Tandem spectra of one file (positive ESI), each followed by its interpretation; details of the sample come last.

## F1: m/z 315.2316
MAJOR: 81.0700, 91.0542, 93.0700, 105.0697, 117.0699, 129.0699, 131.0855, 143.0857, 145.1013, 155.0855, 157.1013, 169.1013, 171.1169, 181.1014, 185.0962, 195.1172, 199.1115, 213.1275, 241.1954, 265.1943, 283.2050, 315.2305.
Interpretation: Ion formula C21H31O2+; adduct and structure open. (p = 1.00). RT = 4.6 min.
Peaks: 81.0700: C6H9+; 91.0542: C7H7+; 93.0700: C7H9+; 105.0697: C8H9+; 117.0699: C9H9+; 129.0699: C10H9+; 131.0855: C10H11+; 143.0857: C11H11+; 145.1013: C11H13+; 155.0855: C12H11+; 157.1013: C12H13+; 169.1013: C13H13+; 171.1169: C13H15+; 185.0962: C13H13O+; 199.1115: C14H15O+; 213.1275: C15H17O+; 241.1954: C18H25+ (loss of C3H6O2); 265.1943: C20H25+ (loss of CH6O2); 283.2050: C20H27O+ (loss of CH4O); 315.2305: C21H31O2+ (precursor)

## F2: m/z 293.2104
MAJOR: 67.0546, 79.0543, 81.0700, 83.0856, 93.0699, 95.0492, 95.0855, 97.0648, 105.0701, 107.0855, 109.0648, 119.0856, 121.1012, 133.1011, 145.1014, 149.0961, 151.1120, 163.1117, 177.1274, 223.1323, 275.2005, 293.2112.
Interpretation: Ion formula C18H29O3+; adduct and structure open. Class: Fatty Acyls. (p = 1.00). RT = 4.3 min.
Peaks: 67.0546: C5H7+; 79.0543: C6H7+; 81.0700: C6H9+; 83.0856: C6H11+; 93.0699: C7H9+; 95.0492: C6H7O+; 95.0855: C7H11+; 97.0648: C6H9O+; 105.0701: C8H9+; 107.0855: C8H11+; 109.0648: C7H9O+; 119.0856: C9H11+; 121.1012: C9H13+; 133.1011: C10H13+; 145.1014: C11H13+; 149.0961: C10H13O+; 151.1120: C10H15O+; 163.1117: C11H15O+; 177.1274: C12H17O+; 223.1323: C13H19O3+ (loss of C5H10); 275.2005: C18H27O2+ (loss of H2O); 293.2112: C18H29O3+ (precursor)

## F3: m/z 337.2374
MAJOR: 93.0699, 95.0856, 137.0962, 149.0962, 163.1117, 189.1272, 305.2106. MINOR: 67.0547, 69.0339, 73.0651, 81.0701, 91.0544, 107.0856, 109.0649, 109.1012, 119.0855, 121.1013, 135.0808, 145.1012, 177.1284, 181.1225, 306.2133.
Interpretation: Ion C20H33O4+, likely [M+H]+ of C20H32O4; structure open. (p = 0.93). RT = 4.3 min.
Peaks: 67.0547: C5H7+; 69.0339: C4H5O+; 73.0651: C4H9O+; 81.0701: C6H9+; 91.0544: C7H7+; 93.0699: C7H9+; 95.0856: C7H11+; 107.0856: C8H11+; 109.0649: C7H9O+; 109.1012: C8H13+; 119.0855: C9H11+; 121.1013: C9H13+; 135.0808: C9H11O+; 137.0962: C9H13O+; 145.1012: C11H13+; 149.0962: C10H13O+; 163.1117: C11H15O+; 177.1284: C12H17O+; 181.1225: C11H17O2+; 189.1272: C13H17O+; 305.2106: C19H29O3+ (loss of CH4O)

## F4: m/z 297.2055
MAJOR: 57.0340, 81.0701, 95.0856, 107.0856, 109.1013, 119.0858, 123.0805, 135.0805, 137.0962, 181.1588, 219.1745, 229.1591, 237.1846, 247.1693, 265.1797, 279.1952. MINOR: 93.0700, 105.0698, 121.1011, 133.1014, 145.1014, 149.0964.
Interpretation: Ion formula C17H29O4+; adduct and structure open. (p = 0.99). RT = 4.2 min.
Peaks: 57.0340: C3H5O+; 81.0701: C6H9+; 93.0700: C7H9+; 95.0856: C7H11+; 105.0698: C8H9+; 107.0856: C8H11+; 109.1013: C8H13+; 119.0858: C9H11+; 121.1011: C9H13+; 123.0805: C8H11O+; 133.1014: C10H13+; 135.0805: C9H11O+; 137.0962: C9H13O+; 145.1014: C11H13+; 149.0964: C10H13O+; 181.1588: C12H21O+; 219.1745: C15H23O+ (loss of C2H6O3); 229.1591: C16H21O+ (loss of CH8O3); 237.1846: C15H25O2+ (loss of C2H4O2); 247.1693: C16H23O2+ (loss of CH6O2); 265.1797: C16H25O3+ (loss of CH4O); 279.1952: C17H27O3+ (loss of H2O)

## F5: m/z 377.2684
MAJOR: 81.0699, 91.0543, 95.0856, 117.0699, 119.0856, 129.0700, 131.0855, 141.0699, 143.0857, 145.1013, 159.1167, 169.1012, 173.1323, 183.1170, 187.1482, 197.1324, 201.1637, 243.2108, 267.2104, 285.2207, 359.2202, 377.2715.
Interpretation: Ion formula C23H37O4+; adduct and structure open. (p = 0.99). RT = 4.3 min.
Peaks: 81.0699: C6H9+; 91.0543: C7H7+; 95.0856: C7H11+; 117.0699: C9H9+; 119.0856: C9H11+; 129.0700: C10H9+; 131.0855: C10H11+; 141.0699: C11H9+; 143.0857: C11H11+; 145.1013: C11H13+; 159.1167: C12H15+; 169.1012: C13H13+; 173.1323: C13H17+; 183.1170: C14H15+; 187.1482: C14H19+; 197.1324: C15H17+; 201.1637: C15H21+; 243.2108: C18H27+; 267.2104: C20H27+; 285.2207: C20H29O+ (loss of C3H8O3); 377.2715: C23H37O4+ (precursor)

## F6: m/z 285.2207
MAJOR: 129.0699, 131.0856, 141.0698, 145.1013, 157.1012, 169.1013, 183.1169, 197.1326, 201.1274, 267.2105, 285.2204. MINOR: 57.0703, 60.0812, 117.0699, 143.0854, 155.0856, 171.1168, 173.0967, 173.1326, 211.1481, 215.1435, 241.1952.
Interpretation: Ion formula C20H29O+; adduct and structure open. (p = 1.00). RT = 4.1 min.
Peaks: 57.0703: C4H9+; 117.0699: C9H9+; 129.0699: C10H9+; 131.0856: C10H11+; 141.0698: C11H9+; 143.0854: C11H11+; 145.1013: C11H13+; 155.0856: C12H11+; 157.1012: C12H13+; 169.1013: C13H13+; 171.1168: C13H15+; 173.0967: C12H13O+; 173.1326: C13H17+; 183.1169: C14H15+; 197.1326: C15H17+ (loss of C5H12O); 201.1274: C14H17O+ (loss of C6H12); 211.1481: C16H19+ (loss of C4H10O); 215.1435: C15H19O+ (loss of C5H10); 241.1952: C18H25+ (loss of C2H4O); 267.2105: C20H27+ (loss of H2O); 285.2204: C20H29O+ (precursor)

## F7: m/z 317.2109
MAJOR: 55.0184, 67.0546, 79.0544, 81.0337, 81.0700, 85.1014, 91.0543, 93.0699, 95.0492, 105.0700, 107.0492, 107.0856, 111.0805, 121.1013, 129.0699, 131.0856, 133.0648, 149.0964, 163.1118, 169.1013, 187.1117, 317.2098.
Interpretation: Ion formula C20H29O3+; adduct and structure open. (p = 0.99). RT = 4.2 min.
Peaks: 55.0184: C3H3O+; 67.0546: C5H7+; 79.0544: C6H7+; 81.0337: C5H5O+; 81.0700: C6H9+; 85.1014: C6H13+; 91.0543: C7H7+; 93.0699: C7H9+; 95.0492: C6H7O+; 105.0700: C8H9+; 107.0492: C7H7O+; 107.0856: C8H11+; 111.0805: C7H11O+; 121.1013: C9H13+; 129.0699: C10H9+; 131.0856: C10H11+; 133.0648: C9H9O+; 149.0964: C10H13O+; 163.1118: C11H15O+; 169.1013: C13H13+; 187.1117: C13H15O+; 317.2098: C20H29O3+ (precursor)

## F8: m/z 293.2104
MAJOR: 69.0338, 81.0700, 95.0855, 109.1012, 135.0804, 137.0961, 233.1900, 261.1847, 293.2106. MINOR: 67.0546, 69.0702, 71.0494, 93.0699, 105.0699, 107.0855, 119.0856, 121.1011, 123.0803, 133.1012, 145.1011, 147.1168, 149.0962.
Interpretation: Ion formula C18H29O3+; adduct and structure open. (p = 1.00). RT = 4.5 min.
Peaks: 67.0546: C5H7+; 69.0338: C4H5O+; 69.0702: C5H9+; 71.0494: C4H7O+; 81.0700: C6H9+; 93.0699: C7H9+; 95.0855: C7H11+; 105.0699: C8H9+; 107.0855: C8H11+; 109.1012: C8H13+; 119.0856: C9H11+; 121.1011: C9H13+; 123.0803: C8H11O+; 133.1012: C10H13+; 135.0804: C9H11O+; 137.0961: C9H13O+; 145.1011: C11H13+; 147.1168: C11H15+; 149.0962: C10H13O+; 233.1900: C16H25O+ (loss of C2H4O2); 261.1847: C17H25O2+ (loss of CH4O); 293.2106: C18H29O3+ (precursor)

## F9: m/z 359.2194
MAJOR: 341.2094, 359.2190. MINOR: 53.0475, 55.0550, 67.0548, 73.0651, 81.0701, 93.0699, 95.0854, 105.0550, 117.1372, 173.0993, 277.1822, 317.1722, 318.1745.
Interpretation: Ion C20H32NaO4+, likely [M+Na]+ of C20H32O4; structure open. (p = 0.97). RT = 4.0 min.
Candidates for C20H32O4 [M+Na]+, with the chance of each: 0.15 11-deoxy Prostaglandin E2, CCCCCC(O)C=CC1CCC(=O)C1CC=CCCCC(=O)O; 0.03 CCCC=CC1C2CC(OO2)C1CC=CCCCC(=O)OC(C)C; 0.82 not listed
Peaks: 55.0550: C4H7+; 67.0548: C5H7+; 73.0651: C4H9O+; 81.0701: C6H9+; 93.0699: C7H9+; 95.0854: C7H11+; 105.0550: C4H9O3+; 317.1722: C17H26NaO4+ (loss of C3H6); 341.2094: C20H30NaO3+ (loss of H2O); 359.2190: C20H32NaO4+ (precursor)

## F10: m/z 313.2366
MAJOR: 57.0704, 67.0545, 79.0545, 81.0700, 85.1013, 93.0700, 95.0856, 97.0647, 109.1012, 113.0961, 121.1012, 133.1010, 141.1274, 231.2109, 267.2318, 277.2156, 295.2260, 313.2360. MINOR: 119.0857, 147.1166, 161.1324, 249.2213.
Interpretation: Ion formula C18H33O4+; adduct and structure open. (p = 0.99). RT = 4.2 min.
Peaks: 57.0704: C4H9+; 67.0545: C5H7+; 79.0545: C6H7+; 81.0700: C6H9+; 85.1013: C6H13+; 93.0700: C7H9+; 95.0856: C7H11+; 97.0647: C6H9O+; 109.1012: C8H13+; 113.0961: C7H13O+; 119.0857: C9H11+; 121.1012: C9H13+; 133.1010: C10H13+; 141.1274: C9H17O+; 147.1166: C11H15+; 161.1324: C12H17+; 231.2109: C17H27+ (loss of CH6O4); 249.2213: C17H29O+ (loss of CH2O2 + H2O); 267.2318: C17H31O2+ (loss of CH2O2); 277.2156: C18H29O2+ (loss of 2 H2O); 295.2260: C18H31O3+ (loss of H2O); 313.2360: C18H33O4+ (precursor)

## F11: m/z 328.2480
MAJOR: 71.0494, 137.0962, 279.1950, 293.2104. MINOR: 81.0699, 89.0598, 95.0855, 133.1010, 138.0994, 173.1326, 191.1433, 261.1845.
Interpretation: Ion C18H34NO4+, likely [M+NH4]+ of C18H30O4; structure open. (p = 0.99). RT = 4.4 min.
Peaks: 71.0494: C4H7O+; 137.0962: C9H13O+; 173.1326: C13H17+; 261.1845: C17H25O2+ (loss of CH9NO2); 279.1950: C17H27O3+ (loss of CH7NO); 293.2104: C18H29O3+ (loss of H2O + NH3)

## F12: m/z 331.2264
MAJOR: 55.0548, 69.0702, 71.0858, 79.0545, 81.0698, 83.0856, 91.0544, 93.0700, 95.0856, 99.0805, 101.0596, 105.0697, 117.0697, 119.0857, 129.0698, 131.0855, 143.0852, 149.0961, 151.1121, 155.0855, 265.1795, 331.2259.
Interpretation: Ion formula C21H31O3+; adduct and structure open. (p = 1.00). RT = 4.3 min.
Peaks: 55.0548: C4H7+; 69.0702: C5H9+; 71.0858: C5H11+; 79.0545: C6H7+; 81.0698: C6H9+; 83.0856: C6H11+; 91.0544: C7H7+; 93.0700: C7H9+; 95.0856: C7H11+; 99.0805: C6H11O+; 101.0596: C5H9O2+; 105.0697: C8H9+; 117.0697: C9H9+; 119.0857: C9H11+; 129.0698: C10H9+; 131.0855: C10H11+; 143.0852: C11H11+; 149.0961: C10H13O+; 151.1121: C10H15O+; 155.0855: C12H11+; 265.1795: C16H25O3+ (loss of C5H6); 331.2259: C21H31O3+ (precursor)

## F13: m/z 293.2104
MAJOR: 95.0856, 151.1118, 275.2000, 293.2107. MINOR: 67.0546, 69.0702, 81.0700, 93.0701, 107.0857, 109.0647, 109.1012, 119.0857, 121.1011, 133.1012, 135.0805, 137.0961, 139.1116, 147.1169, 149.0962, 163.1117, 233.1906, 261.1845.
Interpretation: Ion formula C18H29O3+; adduct and structure open. Class: Fatty Acyls. (p = 0.99). RT = 4.0 min.
Peaks: 67.0546: C5H7+; 69.0702: C5H9+; 81.0700: C6H9+; 93.0701: C7H9+; 95.0856: C7H11+; 107.0857: C8H11+; 109.0647: C7H9O+; 109.1012: C8H13+; 119.0857: C9H11+; 121.1011: C9H13+; 133.1012: C10H13+; 135.0805: C9H11O+; 137.0961: C9H13O+; 139.1116: C9H15O+; 147.1169: C11H15+; 149.0962: C10H13O+; 151.1118: C10H15O+; 163.1117: C11H15O+; 233.1906: C16H25O+ (loss of C2H4O2); 261.1845: C17H25O2+ (loss of CH4O); 275.2000: C18H27O2+ (loss of H2O); 293.2107: C18H29O3+ (precursor)

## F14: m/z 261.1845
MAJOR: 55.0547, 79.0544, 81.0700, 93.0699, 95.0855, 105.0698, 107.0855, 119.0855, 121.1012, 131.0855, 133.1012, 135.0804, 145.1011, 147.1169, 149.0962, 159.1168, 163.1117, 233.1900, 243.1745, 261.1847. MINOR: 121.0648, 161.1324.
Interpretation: Ion formula C17H25O2+; adduct and structure open. (p = 1.00). RT = 4.4 min.
Peaks: 55.0547: C4H7+; 79.0544: C6H7+; 81.0700: C6H9+; 93.0699: C7H9+; 95.0855: C7H11+; 105.0698: C8H9+; 107.0855: C8H11+; 119.0855: C9H11+; 121.0648: C8H9O+; 121.1012: C9H13+; 131.0855: C10H11+; 133.1012: C10H13+; 135.0804: C9H11O+; 145.1011: C11H13+; 147.1169: C11H15+; 149.0962: C10H13O+; 159.1168: C12H15+; 161.1324: C12H17+; 163.1117: C11H15O+ (loss of C6H10O); 233.1900: C16H25O+ (loss of CO); 243.1745: C17H23O+ (loss of H2O); 261.1847: C17H25O2+ (precursor)

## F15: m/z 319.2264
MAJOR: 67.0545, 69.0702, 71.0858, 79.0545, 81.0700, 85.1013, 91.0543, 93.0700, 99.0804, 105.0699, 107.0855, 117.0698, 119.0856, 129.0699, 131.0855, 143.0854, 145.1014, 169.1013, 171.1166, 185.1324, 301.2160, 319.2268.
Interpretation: Ion formula C20H31O3+; adduct and structure open. (p = 1.00). RT = 4.1 min.
Peaks: 67.0545: C5H7+; 69.0702: C5H9+; 71.0858: C5H11+; 79.0545: C6H7+; 81.0700: C6H9+; 85.1013: C6H13+; 91.0543: C7H7+; 93.0700: C7H9+; 99.0804: C6H11O+; 105.0699: C8H9+; 107.0855: C8H11+; 117.0698: C9H9+; 119.0856: C9H11+; 129.0699: C10H9+; 131.0855: C10H11+; 143.0854: C11H11+; 145.1014: C11H13+; 169.1013: C13H13+; 171.1166: C13H15+; 185.1324: C14H17+; 301.2160: C20H29O2+ (loss of H2O); 319.2268: C20H31O3+ (precursor)

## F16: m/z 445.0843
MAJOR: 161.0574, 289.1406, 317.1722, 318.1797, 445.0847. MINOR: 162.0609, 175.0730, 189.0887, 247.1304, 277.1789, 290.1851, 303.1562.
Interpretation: Unassigned. RT = 4.1 min

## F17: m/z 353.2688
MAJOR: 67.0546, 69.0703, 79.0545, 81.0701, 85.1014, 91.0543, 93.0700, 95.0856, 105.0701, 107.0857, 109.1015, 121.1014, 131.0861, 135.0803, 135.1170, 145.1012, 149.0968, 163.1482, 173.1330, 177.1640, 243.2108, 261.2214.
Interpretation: Ion C21H37O4+, likely [M+H]+ of C21H36O4; structure open. (p = 0.87). RT = 4.2 min.
Peaks: 67.0546: C5H7+; 69.0703: C5H9+; 79.0545: C6H7+; 81.0701: C6H9+; 85.1014: C6H13+; 91.0543: C7H7+; 93.0700: C7H9+; 95.0856: C7H11+; 105.0701: C8H9+; 107.0857: C8H11+; 109.1015: C8H13+; 121.1014: C9H13+; 131.0861: C10H11+; 135.0803: C9H11O+; 135.1170: C10H15+; 145.1012: C11H13+; 149.0968: C10H13O+; 163.1482: C12H19+; 173.1330: C13H17+; 177.1640: C13H21+; 243.2108: C18H27+; 261.2214: C18H29O+ (loss of C3H8O3)

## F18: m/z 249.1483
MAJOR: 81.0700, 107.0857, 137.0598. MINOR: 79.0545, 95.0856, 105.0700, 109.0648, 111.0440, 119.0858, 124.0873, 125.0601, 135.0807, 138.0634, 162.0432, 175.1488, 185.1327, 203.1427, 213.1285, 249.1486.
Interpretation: Ion formula C15H21O3+; adduct and structure open. (p = 1.00). RT = 4.2 min.
Peaks: 79.0545: C6H7+; 81.0700: C6H9+; 95.0856: C7H11+; 107.0857: C8H11+; 109.0648: C7H9O+; 111.0440: C6H7O2+; 125.0601: C7H9O2+; 135.0807: C9H11O+; 137.0598: C8H9O2+; 185.1327: C14H17+ (loss of CH2O2 + H2O); 203.1427: C14H19O+ (loss of CH2O2); 213.1285: C15H17O+ (loss of 2 H2O); 249.1486: C15H21O3+ (precursor)

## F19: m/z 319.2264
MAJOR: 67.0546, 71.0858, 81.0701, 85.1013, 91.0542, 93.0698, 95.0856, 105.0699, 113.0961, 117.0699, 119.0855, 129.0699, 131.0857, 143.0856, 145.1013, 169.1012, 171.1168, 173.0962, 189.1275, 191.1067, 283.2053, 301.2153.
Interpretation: Ion formula C20H31O3+; adduct and structure open. (p = 1.00). RT = 3.9 min.
Peaks: 67.0546: C5H7+; 71.0858: C5H11+; 81.0701: C6H9+; 85.1013: C6H13+; 91.0542: C7H7+; 93.0698: C7H9+; 95.0856: C7H11+; 105.0699: C8H9+; 113.0961: C7H13O+; 117.0699: C9H9+; 119.0855: C9H11+; 129.0699: C10H9+; 131.0857: C10H11+; 143.0856: C11H11+; 145.1013: C11H13+; 169.1012: C13H13+; 171.1168: C13H15+; 173.0962: C12H13O+; 189.1275: C13H17O+; 191.1067: C12H15O2+; 283.2053: C20H27O+ (loss of 2 H2O); 301.2153: C20H29O2+ (loss of H2O)

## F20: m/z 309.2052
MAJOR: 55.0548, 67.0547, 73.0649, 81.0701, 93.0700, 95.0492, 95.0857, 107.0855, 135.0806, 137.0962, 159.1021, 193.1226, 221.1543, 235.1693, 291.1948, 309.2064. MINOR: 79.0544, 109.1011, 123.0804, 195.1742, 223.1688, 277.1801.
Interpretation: Ion formula C18H29O4+; adduct and structure open. (p = 0.97). RT = 3.8 min.
Peaks: 55.0548: C4H7+; 67.0547: C5H7+; 73.0649: C4H9O+; 79.0544: C6H7+; 81.0701: C6H9+; 93.0700: C7H9+; 95.0492: C6H7O+; 95.0857: C7H11+; 107.0855: C8H11+; 109.1011: C8H13+; 123.0804: C8H11O+; 135.0806: C9H11O+; 137.0962: C9H13O+; 159.1021: C8H15O3+; 193.1226: C12H17O2+; 195.1742: C13H23O+; 221.1543: C14H21O2+ (loss of C4H8O2); 223.1688: C14H23O2+ (loss of C4H6O2); 235.1693: C15H23O2+ (loss of C3H6O2); 277.1801: C17H25O3+ (loss of CH4O); 291.1948: C18H27O3+ (loss of H2O); 309.2064: C18H29O4+ (precursor)

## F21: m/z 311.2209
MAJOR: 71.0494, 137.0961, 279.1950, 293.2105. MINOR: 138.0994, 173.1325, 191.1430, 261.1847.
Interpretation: Best ion formula, uncertain: C18H31O4+. (p = 0.79). RT = 4.4 min.
Peaks: 71.0494: C4H7O+; 137.0961: C9H13O+; 261.1847: C17H25O2+ (loss of CH6O2); 279.1950: C17H27O3+ (loss of CH4O); 293.2105: C18H29O3+ (loss of H2O)

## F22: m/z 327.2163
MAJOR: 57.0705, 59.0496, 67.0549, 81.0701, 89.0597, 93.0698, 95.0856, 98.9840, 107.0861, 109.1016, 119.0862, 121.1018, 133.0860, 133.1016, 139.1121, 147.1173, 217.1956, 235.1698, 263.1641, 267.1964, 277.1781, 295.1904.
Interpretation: Ion formula C18H31O5+; adduct and structure open. (p = 0.94). RT = 4.1 min.
Peaks: 57.0705: C4H9+; 59.0496: C3H7O+; 67.0549: C5H7+; 81.0701: C6H9+; 93.0698: C7H9+; 95.0856: C7H11+; 107.0861: C8H11+; 109.1016: C8H13+; 119.0862: C9H11+; 121.1018: C9H13+; 133.1016: C10H13+; 139.1121: C9H15O+; 147.1173: C11H15+; 217.1956: C16H25+; 235.1698: C15H23O2+ (loss of C3H8O3); 263.1641: C16H23O3+ (loss of C2H8O2); 267.1964: C16H27O3+ (loss of C2H4O2); 295.1904: C17H27O4+ (loss of CH4O)

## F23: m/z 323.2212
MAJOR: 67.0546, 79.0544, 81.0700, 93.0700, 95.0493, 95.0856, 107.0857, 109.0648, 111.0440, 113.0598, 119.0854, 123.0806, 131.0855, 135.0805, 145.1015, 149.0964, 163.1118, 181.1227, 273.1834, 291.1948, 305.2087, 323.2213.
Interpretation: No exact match. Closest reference: FA 18:3;O2 ([M+H-H2O]+ 293.2111), shifted by +30.0106 (+CH2O). Ion formula C19H31O4+. The scaffold is a hypothesis. RT = 4.1 min.
Peaks: 67.0546: C5H7+; 79.0544: C6H7+; 81.0700: C6H9+; 93.0700: C7H9+; 95.0493: C6H7O+; 95.0856: C7H11+; 107.0857: C8H11+; 109.0648: C7H9O+; 111.0440: C6H7O2+; 113.0598: C6H9O2+; 119.0854: C9H11+; 123.0806: C8H11O+; 131.0855: C10H11+; 135.0805: C9H11O+; 145.1015: C11H13+; 149.0964: C10H13O+; 163.1118: C11H15O+; 181.1227: C11H17O2+; 323.2213: C19H31O4+ (precursor)

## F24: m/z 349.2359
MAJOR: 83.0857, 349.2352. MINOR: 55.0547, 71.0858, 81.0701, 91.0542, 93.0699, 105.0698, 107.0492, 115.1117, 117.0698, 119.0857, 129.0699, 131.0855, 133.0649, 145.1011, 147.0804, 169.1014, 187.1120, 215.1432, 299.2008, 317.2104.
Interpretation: Ion formula C21H33O4+; adduct and structure open. (p = 1.00). RT = 4.6 min.
Peaks: 55.0547: C4H7+; 71.0858: C5H11+; 81.0701: C6H9+; 83.0857: C6H11+; 91.0542: C7H7+; 93.0699: C7H9+; 105.0698: C8H9+; 107.0492: C7H7O+; 115.1117: C7H15O+; 117.0698: C9H9+; 119.0857: C9H11+; 129.0699: C10H9+; 131.0855: C10H11+; 133.0649: C9H9O+; 145.1011: C11H13+; 147.0804: C10H11O+; 169.1014: C13H13+; 187.1120: C13H15O+; 215.1432: C15H19O+; 299.2008: C20H27O2+ (loss of CH6O2); 317.2104: C20H29O3+ (loss of CH4O); 349.2352: C21H33O4+ (precursor)

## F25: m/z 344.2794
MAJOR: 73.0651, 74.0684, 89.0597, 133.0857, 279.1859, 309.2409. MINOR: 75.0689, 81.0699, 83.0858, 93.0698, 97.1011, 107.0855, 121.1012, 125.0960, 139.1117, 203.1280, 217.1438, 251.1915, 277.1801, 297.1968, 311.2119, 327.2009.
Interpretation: Ion C19H38NO4+, likely [M+NH4]+ of C19H34O4; structure open. (p = 0.93). RT = 4.3 min.
Peaks: 73.0651: C4H9O+; 81.0699: C6H9+; 83.0858: C6H11+; 93.0698: C7H9+; 97.1011: C7H13+; 107.0855: C8H11+; 121.1012: C9H13+; 125.0960: C8H13O+; 139.1117: C9H15O+; 203.1280: C10H19O4+; 217.1438: C11H21O4+; 309.2409: C19H33O3+ (loss of H2O + NH3)

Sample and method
Source given for the study: environmental samples
Mass spectrometer: Q Exactive
Preparation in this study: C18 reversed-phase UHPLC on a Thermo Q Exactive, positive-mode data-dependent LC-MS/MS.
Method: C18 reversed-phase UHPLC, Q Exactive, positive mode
Title: EMP 500 Metabolomics
